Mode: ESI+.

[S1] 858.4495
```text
87.0442/6 C4H7O2+
104.0706/14 C4H10NO2+
111.0803/6 C7H11O+
112.0759/6 C6H10NO+
122.0809/7 C4H12NO3+
126.0915/5 C7H12NO+
135.0802/6 C9H11O+
147.1169/6 C11H15+
174.1125/24 C8H16NO3+
189.1275/6 C13H17O+
190.1444/14 C9H20NO3+
216.1233/10 C10H18NO4+
223.1485/6 C17H19+
234.1337/100 C10H20NO5+
294.1545/42 C12H24NO7+
325.2158/6 C22H29O2+
343.2273/6 C22H31O3+
367.2245/5
385.2380/8 C24H33O4+
481.2956/5 C30H41O5+
499.3049/8 C30H43O6+
560.3210/7 C31H46NO8+
```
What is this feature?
Ion formula C42H68NO17+; adduct and structure open. Likely class: Steroids and steroid derivatives. Estimated probability 0.92. Observed at 176 s.

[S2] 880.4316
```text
80.9001/5
98.0030/5
100.8867/6
230.1515/7 C13H21NNaO+
281.1094/6
351.1424/26 C16H24NaO7+
384.2980/6
683.3393/100 C36H52NaO11+
685.3521/7
701.3520/7 C36H54NaO12+
743.3601/86 C38H56NaO13+
762.2517/8
880.4321/13 C42H67NNaO17+ precursor
```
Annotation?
Ion formula C42H67NNaO17+; adduct and structure open. Another ion of the same compound would help confirm this. Estimated probability 0.90. Observed at 176 s.

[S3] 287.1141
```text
157.0764/12 C10H9N2+
175.0868/100 C10H11N2O+
184.0872/2
186.1033/13 C11H12N3+
202.0972/6 C11H12N3O+ loss of C3H3NO2
230.0925/63 C12H12N3O2+ loss of C2H3NO
230.1147/2
255.0881/7 C13H11N4O2+ loss of CH4O
257.1035/9 C13H13N4O2+ loss of CH2O
269.1360/10
273.0982/25 C13H13N4O3+ loss of CH2
287.1160/2 C14H15N4O3+ precursor
```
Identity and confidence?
Likely formula C14H14N4O3 ([M+H]+, ion C14H15N4O3+). Likely class: Pteridines and derivatives. Estimated probability 0.96. Observed at 162 s.
Possible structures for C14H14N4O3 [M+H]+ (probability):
- 10-(methoxymethyl)-7,8-dimethylbenzo[g]pteridine-2,4-dione, COCn1c2nc(=O)[nH]c(=O)c-2nc2cc(C)c(C)cc21 32%
- 10-(2-hydroxyethyl)-7,8-dimethylbenzo[g]pteridine-2,4-dione, Cc1cc2nc3c(=O)[nH]c(=O)nc-3n(CCO)c2cc1C 8%
- COCn1c(=O)nc(O)c2nc3cc(C)c(C)cc3nc21 (in silico) 4%
- Cc1cc2c(cc1C)[n+]([O-])c1c(=O)n(C)c(=O)nc-1n2C 3%
- something else 53%

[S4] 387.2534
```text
83.0493/37 C5H7O+
93.0700/34 C7H9+
95.0856/24 C7H11+
107.0857/32 C8H11+
119.0855/22 C9H11+
121.1011/38 C9H13+
135.0805/100 C9H11O+
137.0962/69 C9H13O+
159.1170/60 C12H15+
163.0755/47 C10H11O2+
177.1276/53 C12H17O+
179.1070/52 C11H15O2+
191.1431/22 C13H19O+
205.1587/67 C14H21O+
233.1537/24 C15H21O2+
243.1759/23
327.2318/57 C22H31O2+ loss of C2H4O2
339.2326/39 C23H31O2+ loss of CH4O2
351.2326/32 C24H31O2+ loss of 2 H2O
357.2421/29 C23H33O3+ loss of CH2O
369.2428/45 C24H33O3+ loss of H2O
387.2536/67 C24H35O4+ precursor
```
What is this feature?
Ion formula C24H35O4+; adduct and structure open. Estimated probability 0.99. Observed at 230 s.

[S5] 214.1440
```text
86.0965/5 C5H12N+
95.0492/2
96.0807/3
100.0757/14 C5H10NO+
103.9586/2
110.0967/9 C7H12N+
126.1277/26 C8H16N+ loss of C3H4O3
128.1062/2
141.0003/18
150.1278/4 C10H16N+ loss of CH2O2 + H2O
158.0273/9
168.1384/100 C10H18NO+ loss of CH2O2
172.1337/22 C9H18NO2+ loss of C2H2O
188.1615/2
214.1428/64 C11H20NO3+ precursor
```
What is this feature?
Likely formula C11H19NO3 ([M+H]+, ion C11H20NO3+). Likely class: Carboxylic acids and derivatives. Estimated probability 0.94. Observed at 197 s.
Possible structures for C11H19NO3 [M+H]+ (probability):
- 4-methyl-2-[[(Z)-4-oxopent-2-en-2-yl]amino]pentanoic acid, CC(=O)C=C(C)NC(CC(C)C)C(=O)O 30%
- CCC(C)C(NC(C)=CC(C)=O)C(=O)O (in silico) 3%
- something else 67%

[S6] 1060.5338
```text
81.0335/9 C5H5O+
85.0285/64 C4H5O2+
87.0078/27 C3H3O3+
97.0284/26 C5H5O2+
99.0440/7 C5H7O2+
105.0182/88 C3H5O4+
109.0286/30 C6H5O2+
127.0389/100 C6H7O3+
145.0498/28 C6H9O4+
175.1485/8 C13H19+
189.1638/9 C14H21+
213.0394/9 C9H9O6+
217.1593/36 C15H21O+
219.1380/20 C14H19O2+
231.0509/51 C9H11O7+
249.0602/41 C9H13O8+
351.2675/46 C25H35O+
369.2785/22 C25H37O2+
371.2579/18 C24H35O3+
393.1028/23 C15H21O12+
417.3141/9 C30H41O+
435.3247/8 C30H43O2+
```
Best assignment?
Likely formula C51H78O22 ([M+NH4]+, ion C51H82NO22+). Estimated probability 0.92. Observed at 217 s.

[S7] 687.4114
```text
83.0493/16 C5H7O+
95.0855/35 C7H11+
107.0855/20 C8H11+
109.1012/49 C8H13+
119.0858/16 C9H11+
121.1014/14 C9H13+
133.1010/19 C10H13+
135.1170/21 C10H15+
161.1327/29 C12H17+
163.1480/22 C12H19+
173.1327/25 C13H17+
175.1485/37 C13H19+
185.1327/15 C14H17+
187.1485/23 C14H19+
189.1643/18 C14H21+
203.1799/16 C15H23+
255.2110/16 C19H27+
323.2741/15 C24H35+
403.3363/49 C30H43+
421.3463/100 C30H45O+
439.3558/19 C30H47O2+
687.4039/18 C39H59O10+ precursor
```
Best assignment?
Ion formula C39H59O10+; adduct and structure open. Estimated probability 0.94. Observed at 249 s.

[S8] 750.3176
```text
85.0285/17 C4H5O2+
97.0283/14 C5H5O2+
99.0442/4
105.0030/3
105.0182/7 C3H5O4+
109.0285/11 C6H5O2+
127.0390/31 C6H7O3+
145.0496/12 C6H9O4+
153.0907/6 C9H13O2+
159.0291/5 C6H7O5+
175.0464/3
178.1074/3
231.0503/4
237.1851/100 C15H25O2+
253.0410/3
261.1855/6 C17H25O2+
279.1960/6 C17H27O3+
303.1966/10 C19H27O3+
304.1034/3
327.1959/6 C21H27O3+
331.7887/3
345.2076/6 C21H29O4+
```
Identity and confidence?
Likely formula C33H48O18 ([M+NH4]+, ion C33H52NO18+). Estimated probability 0.98. Observed at 186 s.

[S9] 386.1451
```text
81.0336/3
85.0285/22 C4H5O2+
87.0078/4 C3H3O3+
97.0285/12 C5H5O2+
99.0441/6 C5H7O2+
105.0182/11 C3H5O4+
108.0443/3
109.0284/11 C6H5O2+
121.0648/100 C8H9O+
127.0389/22 C6H7O3+
145.0495/8 C6H9O4+
159.0291/8 C6H7O5+
231.0503/3
```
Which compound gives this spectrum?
Likely formula C17H20O9 ([M+NH4]+, ion C17H24NO9+). Estimated probability 0.97. Observed at 172 s.
Possible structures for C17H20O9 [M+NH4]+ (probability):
- C=Cc1ccc(OC2OC(COC(=O)CC(=O)O)C(O)C(O)C2O)cc1 (in silico) 22%
- something else 78%

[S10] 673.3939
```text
337.1629/23 C16H26NaO6+
359.2186/12 C20H32NaO4+
670.9796/2
671.1011/2
673.3925/100 C36H58NaO10+ precursor
```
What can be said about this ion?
Ion formula C36H58NaO10+; adduct and structure open. Estimated probability 0.91. Observed at 181 s.

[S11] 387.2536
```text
83.0493/25 C5H7O+
93.0700/28 C7H9+
95.0856/29 C7H11+
107.0856/30 C8H11+
119.0855/26 C9H11+
121.0645/34 C8H9O+
121.1013/24 C9H13+
122.0680/32
135.0806/100 C9H11O+
137.0961/49 C9H13O+
159.1169/65 C12H15+
161.0960/30 C11H13O+
163.0754/65 C10H11O2+
177.1274/52 C12H17O+
179.1067/38 C11H15O2+
187.1486/28 C14H19+
205.1588/68 C14H21O+
233.1538/25 C15H21O2+
339.2322/44 C23H31O2+ loss of CH4O2
357.2408/40
369.2420/26 C24H33O3+ loss of H2O
387.2542/64 C24H35O4+ precursor
```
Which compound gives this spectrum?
Ion formula C24H35O4+; adduct and structure open. Estimated probability 0.99. Observed at 170 s.

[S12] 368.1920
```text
81.0336/14 C5H5O+
85.0286/97 C4H5O2+
87.0078/35 C3H3O3+
97.0285/36 C5H5O2+
99.0441/17 C5H7O2+
105.0183/100 C3H5O4+
109.0285/32 C6H5O2+
127.0390/91 C6H7O3+
129.0182/4
145.0497/33 C6H9O4+
147.0290/3
159.0290/17 C6H7O5+
189.0393/4
213.0396/3
231.0501/24
249.0603/5
```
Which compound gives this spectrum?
Likely formula C15H26O9 ([M+NH4]+, ion C15H30NO9+). Estimated probability 1.00. Observed at 179 s.
Possible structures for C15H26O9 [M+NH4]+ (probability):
- CCCCCCOC1OC(COC(=O)CC(=O)O)C(O)C(O)C1O (in silico) 18%
- something else 82%

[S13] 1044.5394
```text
85.0285/10 C4H5O2+
104.0521/5
105.0183/31 C3H5O4+
109.0284/8 C6H5O2+
109.1012/100 C8H13+
127.0394/26 C6H7O3+
231.0500/8 C9H11O7+
249.0105/6
260.7765/6
266.8779/5
296.7098/7
561.2693/6
597.0104/7
```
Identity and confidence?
Likely formula C51H78O21 ([M+NH4]+, ion C51H82NO21+). Estimated probability 0.93. Observed at 235 s.

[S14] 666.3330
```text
81.0702/31 C6H9+
85.0287/47 C4H5O2+
87.0077/21 C3H3O3+
93.0701/41 C7H9+
95.0857/58 C7H11+
97.0285/30 C5H5O2+
105.0183/59 C3H5O4+
105.0700/41 C8H9+
107.0856/30 C8H11+
109.0282/12 C6H5O2+
109.1012/96 C8H13+
119.0855/37 C9H11+
121.1012/28 C9H13+
123.1171/20 C9H15+
127.0389/60 C6H7O3+
133.1012/33 C10H13+
135.1169/48 C10H15+
145.0496/28 C6H9O4+
147.1167/66 C11H15+
161.1329/20 C12H17+
203.1797/100 C15H23+
231.0503/19 C9H11O7+
```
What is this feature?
Likely formula C30H48O15 ([M+NH4]+, ion C30H52NO15+). Estimated probability 0.99. Observed at 199 s.

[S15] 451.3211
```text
95.0860/12 C7H11+
107.0857/93 C8H11+
109.1012/94 C8H13+
121.1010/11 C9H13+
133.1012/13 C10H13+
147.1173/9 C11H15+
149.0961/43 C10H13O+
149.1330/14 C11H17+
157.1016/9 C12H13+
159.1171/39 C12H15+
161.1325/9 C12H17+
171.1169/10 C13H15+
173.1335/23 C13H17+
175.1479/9 C13H19+
187.1487/14 C14H19+
189.1277/11 C13H17O+
205.1599/9
215.1432/14 C15H19O+
217.1592/10 C15H21O+
223.1471/9
433.3106/33 C30H41O2+ loss of H2O
451.3203/100 C30H43O3+ precursor
```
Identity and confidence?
Ion formula C30H43O3+; adduct and structure open. Estimated probability 0.99. Observed at 231 s.

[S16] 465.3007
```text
81.0703/22 C6H9+
93.0699/8 C7H9+
95.0858/9 C7H11+
105.0700/13 C8H9+
107.0858/31 C8H11+
109.1011/11 C8H13+
121.1014/9 C9H13+
133.1013/10 C10H13+
145.1018/14 C11H13+
147.1168/30 C11H15+
149.0962/100 C10H13O+
157.1013/23 C12H13+
159.1174/11 C12H15+
161.1326/9 C12H17+
171.1171/9 C13H15+
173.1323/8 C13H17+
189.1274/22 C13H17O+
263.1786/9 C20H23+
281.1890/9
405.2794/9 C28H37O2+ loss of C2H4O2
447.2887/34 C30H39O3+ loss of H2O
465.3021/58 C30H41O4+ precursor
```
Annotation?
Ion formula C30H41O4+; adduct and structure open. Estimated probability 1.00. Observed at 199 s.

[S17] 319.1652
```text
84.0446/11 C4H6NO+
91.0543/69 C7H7+
108.0804/6 C7H10N+
113.0475/2
124.0758/5 C7H10NO+
126.0913/4
128.0709/4
170.0813/100 C8H12NO3+
174.0917/6 C11H12NO+
176.1068/13 C11H14NO+
220.0971/55 C12H14NO3+ loss of C5H9NO
278.0552/3
319.1664/22 C17H23N2O4+ precursor
```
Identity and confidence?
Ion formula C17H23N2O4+; adduct and structure open. Likely class: Carboxylic acids and derivatives. Estimated probability 0.94. Observed at 187 s.

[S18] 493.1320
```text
171.0054/5
245.0784/100 C12H14NaO4+
271.0422/22 C9H12NaO8+
449.1422/8 C20H26NaO10+ loss of CO2
493.1314/23 C21H26NaO12+ precursor
```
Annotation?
Likely formula C21H26O12 ([M+Na]+, ion C21H26NaO12+). Estimated probability 0.99. Observed at 207 s.
Possible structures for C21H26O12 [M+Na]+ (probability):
- CCCCOC(=O)c1ccccc1C(=O)OC1OC(COC(=O)CC(=O)O)C(O)C(O)C1O (in silico) 14%
- something else 86%

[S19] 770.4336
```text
97.0649/5 C6H9O+
111.0806/20 C7H11O+
135.0810/5 C9H11O+
139.0753/14 C8H11O2+
143.1069/8 C8H15O2+
145.1013/4 C11H13+
147.1164/5 C11H15+
161.0972/4 C11H13O+
189.1277/6 C13H17O+
263.1777/6
281.1897/6 C20H25O+
305.1910/5 C22H25O+
323.2007/7 C22H27O2+
341.2121/5 C22H29O3+
369.2050/6 C23H29O4+
387.2199/6
390.3232/4 C21H44NO5+
463.2841/5
473.1828/4
481.2945/33
483.1369/5
499.3052/100 C30H43O6+
```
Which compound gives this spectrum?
Likely formula C39H60O14 ([M+NH4]+, ion C39H64NO14+). Estimated probability 0.95. Observed at 227 s.

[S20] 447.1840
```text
199.1304/13 C9H20NaO3+
227.1249/5 C10H20NaO4+
343.1729/3
361.1837/38 C15H30NaO8+ loss of C3H2O3
403.1941/100 C17H32NaO9+ loss of CO2
447.1838/86 C18H32NaO11+ precursor
```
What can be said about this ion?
Likely formula C18H32O11 ([M+Na]+, ion C18H32NaO11+). Estimated probability 0.95. Observed at 163 s.

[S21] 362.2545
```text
76.0395/100 C2H6NO2+
79.0544/9 C6H7+
81.0700/46 C6H9+
93.0698/19 C7H9+
95.0856/68 C7H11+
107.0855/15 C8H11+
109.1013/63 C8H13+
121.1010/26 C9H13+
123.1167/15 C9H15+
125.0961/10 C8H13O+
133.1012/18 C10H13+
135.1166/21 C10H15+
145.1013/13 C11H13+
149.1325/14 C11H17+
159.1168/13 C12H15+
215.1794/29 C16H23+
233.1901/48 C16H25O+
251.2006/93 C16H27O2+
269.2110/10 C16H29O3+ loss of C2H7NO3
280.2271/35 C17H30NO2+ loss of CH6O4
308.2217/41 C18H30NO3+ loss of 3 H2O
326.2326/80 C18H32NO4+ loss of 2 H2O
```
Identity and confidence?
Likely formula C18H35NO6 ([M+H]+, ion C18H36NO6+). Likely class: Carboxylic acids and derivatives. Estimated probability 0.99. Observed at 170 s.
Possible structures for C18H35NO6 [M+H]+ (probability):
- O=C(O)CNC(=O)CCCCCCCC(O)C(O)CCCCCCO (in silico) 16%
- something else 84%

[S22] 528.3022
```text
85.0286/12 C4H5O2+
85.1013/2
89.0598/21 C4H9O2+
97.0285/10 C5H5O2+
111.1169/75 C8H15+
115.0390/6 C5H7O3+
127.0388/5 C6H7O3+
129.1274/100 C8H17O+
133.0498/5 C5H9O4+
145.0496/6 C6H9O4+
199.1693/19 C12H23O2+
217.1801/19 C12H25O3+
447.3469/3
```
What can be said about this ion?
Likely formula C23H42O12 ([M+NH4]+, ion C23H46NO12+). Likely class: Fatty Acyls. Estimated probability 0.97. Observed at 205 s.

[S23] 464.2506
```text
79.0544/10 C6H7+
85.0286/20 C4H5O2+
91.0543/14 C7H7+
93.0700/72 C7H9+
95.0859/3 C7H11+
97.0286/21 C5H5O2+
105.0698/3 C8H9+
107.0855/100 C8H11+
115.0390/13 C5H7O3+
121.1010/4
127.0392/14 C6H7O3+
133.0496/10 C5H9O4+
133.1012/4
135.1168/65 C10H15+
145.0497/9 C6H9O4+
145.0848/2
241.0717/3 C11H13O6+
267.1586/3 C15H23O4+
322.3186/2
447.3457/3
```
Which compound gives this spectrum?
Level 3: C21H34O10 | [M+NH4]+ | CC1(C)C2CC=C(COC3OC(COC4OCC(O)(CO)C4O)C(O)C(O)C3O)C1C2 or isomer The isomer [(1S,5R)-6,6-Dimethylbicyclo[3.1.1]hept-2-en-2-yl]methyl 6-O-alpha-L-arabinopyranosyl-beta-D-glucopyranoside (CC1(C)C2CC=C(COC3OC(COC4OCC(O)C(O)C4O)C(O)C(O)C3O)C1C2) fits about as well. Observed at 186 s.

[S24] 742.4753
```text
81.0700/6 C6H9+
95.0857/17 C7H11+
107.0858/12 C8H11+
109.1013/21 C8H13+
119.0856/7 C9H11+
127.1117/17 C8H15O+
133.1010/12 C10H13+
135.1167/15 C10H15+
147.1169/14 C11H15+
149.1326/7 C11H17+
159.1168/12 C12H15+
161.1326/19 C12H17+
173.1325/20 C13H17+
175.1479/17 C13H19+
187.1478/22 C14H19+
189.1631/28 C14H21+
191.1796/11 C14H23+
201.1647/20 C15H21+
203.1793/24 C15H23+
405.3532/7 C30H45+
423.3621/100 C30H47O+
441.3731/35 C30H49O2+
```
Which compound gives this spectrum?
Likely formula C39H64O12 ([M+NH4]+, ion C39H68NO12+). Estimated probability 0.95. Observed at 236 s.

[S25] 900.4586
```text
85.0285/17 C4H5O2+
95.0492/20 C6H7O+
97.0285/6 C5H5O2+
97.0649/12 C6H9O+
111.0806/10 C7H11O+
127.0391/6 C6H7O3+
133.1012/5 C10H13+
137.0961/6 C9H13O+
145.0493/8 C6H9O4+
145.1012/5 C11H13+
147.1171/5 C11H15+
149.0961/6 C10H13O+
159.1169/7 C12H15+
161.0960/12 C11H13O+
175.1120/7 C12H15O+
189.1274/13 C13H17O+
241.1588/5 C17H21O+
421.2721/8
445.2744/6 C30H37O3+
463.2843/42 C30H39O4+
481.2948/100 C30H41O5+
499.3055/29 C30H43O6+
```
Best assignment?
Likely formula C44H66O18 ([M+NH4]+, ion C44H70NO18+). Estimated probability 0.94. Observed at 222 s.
Possible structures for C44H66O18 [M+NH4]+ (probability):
- CC(=O)OC(C)(C)C=CC(=O)C(C)(O)C1C(O)CC2(C)C3CC=C4C(CC(OC5OC(CO)C(O)C(O)C5OC5OC(CO)C(O)C(O)C5O)C(=O)C4(C)C)C3(C)C(=O)CC12C (in silico) 6%
- CC(=O)OC(C)(C)C=CC(=O)C(C)(O)C1C(O)CC2(C)C3CC=C4C(CC(OC5OC(CO)C(OC6OC(CO)C(O)C(O)C6O)C(O)C5O)C(=O)C4(C)C)C3(C)C(=O)CC12C (in silico) 4%
- something else 90%

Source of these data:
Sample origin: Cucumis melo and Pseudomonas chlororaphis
MS platform: Q Exactive
Preparation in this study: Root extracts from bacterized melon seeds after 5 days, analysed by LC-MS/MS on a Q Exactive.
Material: seed root
Strain: FZB42
Setting: root position: inicio
Time: 5 days
Data set: Bacterized roots 3
